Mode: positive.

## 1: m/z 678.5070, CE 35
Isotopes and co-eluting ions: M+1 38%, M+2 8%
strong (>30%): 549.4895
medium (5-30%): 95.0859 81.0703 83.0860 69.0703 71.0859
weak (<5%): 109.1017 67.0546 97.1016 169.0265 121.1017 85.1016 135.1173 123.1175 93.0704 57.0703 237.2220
Ion formula C36H73NO8P+; adduct and structure open. Class: Glycerophospholipids. Estimated probability 1.00. It comes off at 56 s.
Assigned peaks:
m/z 549.4895 C35H65O4+ loss of CH8NO4P
m/z 169.0265 C4H10O5P+
m/z 109.1017 C8H13+
m/z 97.1016 C7H13+
m/z 95.0859 C7H11+
m/z 83.0860 C6H11+
m/z 81.0703 C6H9+
m/z 71.0859 C5H11+
m/z 69.0703 C5H9+
m/z 67.0546 C5H7+

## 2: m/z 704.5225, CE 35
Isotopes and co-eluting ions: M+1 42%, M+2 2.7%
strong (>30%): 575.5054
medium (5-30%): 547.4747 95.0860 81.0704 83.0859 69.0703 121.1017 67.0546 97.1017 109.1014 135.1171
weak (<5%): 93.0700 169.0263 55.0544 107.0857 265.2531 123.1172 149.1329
Ion formula C38H75NO8P+; adduct and structure open. Class: Glycerophospholipids. Estimated probability 1.00. It comes off at 57 s.
Assigned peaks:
m/z 575.5054 C37H67O4+ loss of CH8NO4P
m/z 547.4747 C35H63O4+ loss of C3H12NO4P
m/z 169.0263 C4H10O5P+
m/z 135.1171 C10H15+
m/z 121.1017 C9H13+
m/z 109.1014 C8H13+
m/z 97.1017 C7H13+
m/z 95.0860 C7H11+
m/z 93.0700 C7H9+
m/z 83.0859 C6H11+
m/z 81.0704 C6H9+
m/z 69.0703 C5H9+
m/z 67.0546 C5H7+

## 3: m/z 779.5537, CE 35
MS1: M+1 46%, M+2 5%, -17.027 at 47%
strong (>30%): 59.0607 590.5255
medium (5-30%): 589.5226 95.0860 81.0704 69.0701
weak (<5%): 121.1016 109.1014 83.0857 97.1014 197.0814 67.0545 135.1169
Ion formula C40H80N2O10P+; adduct and structure open. Another ion of the same compound would help confirm this. Estimated probability 0.90. It comes off at 61 s.
Assigned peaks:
m/z 121.1016 C9H13+
m/z 95.0860 C7H11+
m/z 81.0704 C6H9+
m/z 69.0701 C5H9+
m/z 59.0607 C2H7N2+

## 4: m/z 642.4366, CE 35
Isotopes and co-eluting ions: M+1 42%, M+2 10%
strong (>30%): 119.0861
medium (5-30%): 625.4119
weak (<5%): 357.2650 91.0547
Ion C38H60NO7+; neutral C38H56O7, RDBE 11; structure open. It comes off at 62 s.
Assigned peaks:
m/z 625.4119 C38H57O7+ loss of NH3
m/z 119.0861 C9H11+

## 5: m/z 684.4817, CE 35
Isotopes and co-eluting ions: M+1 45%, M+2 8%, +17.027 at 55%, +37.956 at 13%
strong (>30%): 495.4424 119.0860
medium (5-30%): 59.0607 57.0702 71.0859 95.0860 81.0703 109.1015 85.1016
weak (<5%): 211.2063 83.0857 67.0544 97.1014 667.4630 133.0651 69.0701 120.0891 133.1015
PG 28:0, C34H67O10P, [M+NH4]+; phosphatidylglycerol (or its isomer BMP) by its class-specific fragments. Only the total of carbons and double bonds is known. It comes off at 63 s.
Assigned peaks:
m/z 495.4424 C31H59O4+ loss of C3H12NO6P
m/z 211.2063 C14H27O+
m/z 119.0860 C9H11+
m/z 109.1015 C8H13+
m/z 95.0860 C7H11+
m/z 85.1016 C6H13+
m/z 83.0857 C6H11+
m/z 81.0703 C6H9+
m/z 71.0859 C5H11+
m/z 57.0702 C4H9+

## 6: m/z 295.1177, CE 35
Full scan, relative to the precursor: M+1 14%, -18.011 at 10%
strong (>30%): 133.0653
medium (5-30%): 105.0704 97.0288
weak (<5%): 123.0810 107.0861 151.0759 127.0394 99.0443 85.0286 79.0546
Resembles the [M+H-H2O]+ spectrum of Glucopyranose, 1-O-[(2E)-3-(2-hydroxyphenyl)-1-oxo-2-propen-1-yl]- (O=C(C=Cc1ccccc1O)OC1OC(CO)C(O)C(O)C1O, m/z 309.0969); the precursor differs by +H2 -O. That gives C15H19O6+. The scaffold is a hypothesis. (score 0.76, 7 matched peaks). It comes off at 68 s.
Assigned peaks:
m/z 151.0759 C9H11O2+ loss of C6H8O4
m/z 133.0653 C9H9O+ loss of C6H10O5
m/z 105.0704 C8H9+ loss of C7H10O6
m/z 85.0286 C4H5O2+

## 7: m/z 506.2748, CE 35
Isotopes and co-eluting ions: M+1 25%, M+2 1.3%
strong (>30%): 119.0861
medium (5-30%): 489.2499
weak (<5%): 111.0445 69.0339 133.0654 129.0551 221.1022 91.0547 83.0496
C27H40NO8+; most likely C27H36O8 as [M+NH4]+. No structure assigned. Estimated probability 0.82. It comes off at 73 s.
Assigned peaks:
m/z 489.2499 C27H37O8+ loss of NH3
m/z 119.0861 C9H11+

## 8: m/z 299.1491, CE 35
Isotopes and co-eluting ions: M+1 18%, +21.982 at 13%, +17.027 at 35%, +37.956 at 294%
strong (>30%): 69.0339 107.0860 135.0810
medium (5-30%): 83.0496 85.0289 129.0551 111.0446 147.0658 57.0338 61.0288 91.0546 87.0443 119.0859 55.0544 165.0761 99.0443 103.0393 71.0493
C15H23O6+; most likely C15H22O6 as [M+H]+. No structure assigned. Estimated probability 0.98. It comes off at 85 s.
Assigned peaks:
m/z 165.0761 C6H13O5+ loss of C9H10O
m/z 147.0658 C6H11O4+ loss of C9H12O2
m/z 135.0810 C9H11O+ loss of C6H12O5
m/z 129.0551 C6H9O3+ loss of C9H14O3
m/z 119.0859 C9H11+ loss of C6H12O6
m/z 111.0446 C6H7O2+ loss of C9H16O4
m/z 107.0860 C8H11+ loss of C7H12O6
m/z 103.0393 C4H7O3+ loss of C11H16O3
m/z 99.0443 C5H7O2+
m/z 91.0546 C7H7+
m/z 87.0443 C4H7O2+
m/z 85.0289 C4H5O2+
m/z 83.0496 C5H7O+
m/z 71.0493 C4H7O+
m/z 69.0339 C4H5O+
m/z 61.0288 C2H5O2+
m/z 57.0338 C3H5O+
m/z 55.0544 C4H7+
Possible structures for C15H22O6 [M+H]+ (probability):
Cc1ccc(C2OCC(O)C(C(O)C(O)CO)O2)cc1C 0.14
Cc1ccc(C2OC(CO)C(O)C(C(O)CO)O2)cc1C 0.11
Cc1ccc(C2OCC(O)C(C(O)C(O)CO)O2)c(C)c1 0.05
none of these 0.70

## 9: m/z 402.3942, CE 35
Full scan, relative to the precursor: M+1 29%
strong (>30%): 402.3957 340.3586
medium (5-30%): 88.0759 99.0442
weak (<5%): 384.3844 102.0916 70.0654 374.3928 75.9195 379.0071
C24H52NO3+; most likely C24H51NO3 as [M+H]+. No structure assigned. Class: Organonitrogen compounds. Estimated probability 0.71. It comes off at 87 s.
Assigned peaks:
m/z 402.3957 C24H52NO3+ precursor
m/z 384.3844 C24H50NO2+ loss of H2O
m/z 340.3586 C22H46NO+ loss of C2H6O2
m/z 102.0916 C5H12NO+
m/z 99.0442 C5H7O2+
m/z 88.0759 C4H10NO+
m/z 70.0654 C4H8N+
Possible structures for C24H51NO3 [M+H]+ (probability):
2-[2-(2-hydroxyethoxy)ethyl-octadecylamino]ethanol, CCCCCCCCCCCCCCCCCCN(CCO)CCOCCO 0.48
none of these 0.52

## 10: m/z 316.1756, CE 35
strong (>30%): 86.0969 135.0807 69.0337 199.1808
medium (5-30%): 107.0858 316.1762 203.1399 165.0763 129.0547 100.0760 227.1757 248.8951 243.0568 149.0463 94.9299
Ion formula C15H26NO6+; adduct and structure open. Another ion of the same compound would help confirm this. Estimated probability 0.98. It comes off at 89 s.
Assigned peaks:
m/z 316.1762 C15H26NO6+ precursor
m/z 165.0763 C6H13O5+ loss of C9H13NO
m/z 135.0807 C9H11O+ loss of C6H15NO5
m/z 129.0547 C6H9O3+ loss of C9H17NO3
m/z 107.0858 C8H11+
m/z 69.0337 C4H5O+

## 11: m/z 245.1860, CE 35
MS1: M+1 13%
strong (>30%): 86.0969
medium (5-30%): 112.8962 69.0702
C12H25N2O3+; most likely C12H24N2O3 as [M+H]+. No structure assigned. Class: Carboxylic acids and derivatives. Estimated probability 0.94. It comes off at 92 s.
Assigned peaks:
m/z 86.0969 C5H12N+ loss of C7H13NO3
m/z 69.0702 C5H9+ loss of C7H16N2O3
Possible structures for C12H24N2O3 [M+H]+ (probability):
Leucylleucine, CC(C)CC(N)C(=O)NC(CC(C)C)C(=O)O 0.30
H-Leu-Ile-OH, CCC(C)C(NC(=O)C(N)CC(C)C)C(=O)O 0.11
Isoleucylisoleucine, CCC(C)C(N)C(=O)NC(C(=O)O)C(C)CC 0.09
H-Ile-Leu-OH, CCC(C)C(N)C(=O)NC(CC(C)C)C(=O)O 0.05
2-(2-aminohexanoylamino)-4-methylpentanoic acid, CCCCC(N)C(=O)NC(CC(C)C)C(=O)O 0.03
none of these 0.42

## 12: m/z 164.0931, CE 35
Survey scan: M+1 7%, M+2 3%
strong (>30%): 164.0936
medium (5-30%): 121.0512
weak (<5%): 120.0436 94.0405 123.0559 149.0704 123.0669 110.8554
Ion formula C7H10N5+; adduct and structure open. Class: Imidazopyrimidines. Estimated probability 1.00. It comes off at 92 s.
Assigned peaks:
m/z 164.0936 C7H10N5+ precursor
m/z 149.0704 C6H7N5+•
m/z 123.0669 C5H7N4+ loss of C2H3N
m/z 121.0512 C5H5N4+ loss of C2H5N
m/z 120.0436 C5H4N4+•
m/z 94.0405 C4H4N3+ loss of C3H6N2

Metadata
Organism: Vibrio cholerae
Mass spectrometer: Thermo Fusion Orbitrap
Material: bacterial cells
Strain: N16961 background
Method: hilic pos
Project: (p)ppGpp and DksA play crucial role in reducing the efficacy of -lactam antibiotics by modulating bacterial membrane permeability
